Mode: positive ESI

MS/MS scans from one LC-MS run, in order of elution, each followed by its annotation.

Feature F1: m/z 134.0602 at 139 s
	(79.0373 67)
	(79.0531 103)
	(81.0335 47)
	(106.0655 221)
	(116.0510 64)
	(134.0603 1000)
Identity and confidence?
Ion formula C8H8NO+; adduct and structure open. Confidence 1.00.
Peak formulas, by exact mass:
- 79.0531 C6H7+ (loss of C2HNO)
- 81.0335 C5H5O+ (loss of C3H3N)
- 106.0655 C7H8N+ (loss of CO)
- 134.0603 C8H8NO+ precursor
Possible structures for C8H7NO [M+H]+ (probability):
- Isoindolin-1-one, OC1=NCc2ccccc21 0.07
- 2-Oxindole, O=C1Cc2ccccc2N1 0.04
- 5-hydroxyindole, Oc1ccc2[nH]ccc2c1 0.04
- none of these 0.85

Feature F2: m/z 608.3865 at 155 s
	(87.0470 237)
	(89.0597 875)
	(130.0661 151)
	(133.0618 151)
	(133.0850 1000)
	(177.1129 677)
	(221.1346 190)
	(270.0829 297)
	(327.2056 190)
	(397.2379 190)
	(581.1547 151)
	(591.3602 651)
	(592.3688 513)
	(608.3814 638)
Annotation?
Ion formula C26H58NO14+; adduct and structure open. Likely class: Organooxygen compounds. Confidence 0.94.
Peak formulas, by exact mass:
- 89.0597 C4H9O2+
- 133.0850 C6H13O3+
- 177.1129 C8H17O4+
- 270.0829 C8H16NO9+
- 327.2056 C17H29NO5+•
- 591.3602 C26H55O14+ (loss of NH3)
- 608.3814 C26H58NO14+ precursor

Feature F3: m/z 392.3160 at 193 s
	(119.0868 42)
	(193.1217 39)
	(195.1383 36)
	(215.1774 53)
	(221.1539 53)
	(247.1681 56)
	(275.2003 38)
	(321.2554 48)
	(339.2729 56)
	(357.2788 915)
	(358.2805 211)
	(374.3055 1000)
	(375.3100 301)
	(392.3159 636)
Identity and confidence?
Ion formula C24H42NO3+; adduct and structure open. Likely class: Steroids and steroid derivatives. Confidence 1.00.
Peak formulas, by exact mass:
- 221.1539 C14H21O2+ (loss of C10H21NO)
- 247.1681 C16H23O2+ (loss of C8H19NO)
- 321.2554 C24H33+ (loss of H9NO3)
- 357.2788 C24H37O2+ (loss of H2O + NH3)
- 374.3055 C24H40NO2+ (loss of H2O)
- 392.3159 C24H42NO3+ precursor

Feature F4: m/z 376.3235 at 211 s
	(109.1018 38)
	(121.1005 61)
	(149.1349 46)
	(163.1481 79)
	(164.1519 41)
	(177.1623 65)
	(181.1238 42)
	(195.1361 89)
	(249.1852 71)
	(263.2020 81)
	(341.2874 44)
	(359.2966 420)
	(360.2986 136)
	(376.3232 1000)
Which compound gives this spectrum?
Ion formula C24H42NO2+; adduct and structure open. Confidence 1.00.
Peak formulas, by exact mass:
- 109.1018 C8H13+
- 121.1005 C9H13+
- 163.1481 C12H19+
- 249.1852 C16H25O2+ (loss of C8H17N)
- 263.2020 C17H27O2+ (loss of C7H15N)
- 359.2966 C24H39O2+ (loss of NH3)
- 376.3232 C24H42NO2+ precursor

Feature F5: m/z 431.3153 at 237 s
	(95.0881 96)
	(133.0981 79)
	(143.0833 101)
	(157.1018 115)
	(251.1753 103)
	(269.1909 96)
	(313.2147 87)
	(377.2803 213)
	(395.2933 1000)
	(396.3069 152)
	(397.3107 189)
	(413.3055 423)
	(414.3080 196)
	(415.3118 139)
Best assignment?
Ion formula C27H43O4+; adduct and structure open. Confidence 0.99.
Peak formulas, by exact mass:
- 157.1018 C12H13+
- 269.1909 C19H25O+ (loss of C8H18O3)
- 313.2147 C21H29O2+ (loss of C6H14O2)
- 395.2933 C27H39O2+ (loss of 2 H2O)
- 413.3055 C27H41O3+ (loss of H2O)

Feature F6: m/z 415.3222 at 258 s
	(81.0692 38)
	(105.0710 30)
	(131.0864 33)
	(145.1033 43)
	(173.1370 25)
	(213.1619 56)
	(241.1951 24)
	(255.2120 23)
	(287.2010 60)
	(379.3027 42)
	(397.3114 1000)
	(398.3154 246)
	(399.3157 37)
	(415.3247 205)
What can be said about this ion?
Ion formula C27H43O3+; adduct and structure open. Likely class: Steroids and steroid derivatives. Confidence 1.00.
Peak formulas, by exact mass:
- 287.2010 C19H27O2+ (loss of C8H16O)
- 397.3114 C27H41O2+ (loss of H2O)
- 415.3247 C27H43O3+ precursor

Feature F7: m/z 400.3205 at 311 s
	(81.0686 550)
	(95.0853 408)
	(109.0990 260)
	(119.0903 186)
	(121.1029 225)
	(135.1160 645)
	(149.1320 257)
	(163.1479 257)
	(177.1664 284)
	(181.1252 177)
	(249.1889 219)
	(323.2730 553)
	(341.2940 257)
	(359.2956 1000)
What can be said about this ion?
Ion formula C26H42NO2+; adduct and structure open. Confidence 0.96.
Peak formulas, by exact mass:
- 95.0853 C7H11+
- 135.1160 C10H15+
- 149.1320 C11H17+
- 163.1479 C12H19+
- 323.2730 C24H35+ (loss of C2H7NO2)
- 359.2956 C24H39O2+ (loss of C2H3N)

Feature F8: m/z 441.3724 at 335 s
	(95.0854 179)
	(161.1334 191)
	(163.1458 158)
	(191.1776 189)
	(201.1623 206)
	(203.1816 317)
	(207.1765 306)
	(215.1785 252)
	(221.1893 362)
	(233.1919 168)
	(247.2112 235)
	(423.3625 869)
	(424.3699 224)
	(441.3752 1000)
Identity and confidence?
Ion formula C30H49O2+; adduct and structure open. Confidence 1.00.
Peak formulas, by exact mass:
- 95.0854 C7H11+
- 161.1334 C12H17+
- 201.1623 C15H21+
- 215.1785 C16H23+
- 221.1893 C15H25O+
- 423.3625 C30H47O+ (loss of H2O)
- 424.3699 C30H48O+•
- 441.3752 C30H49O2+ precursor
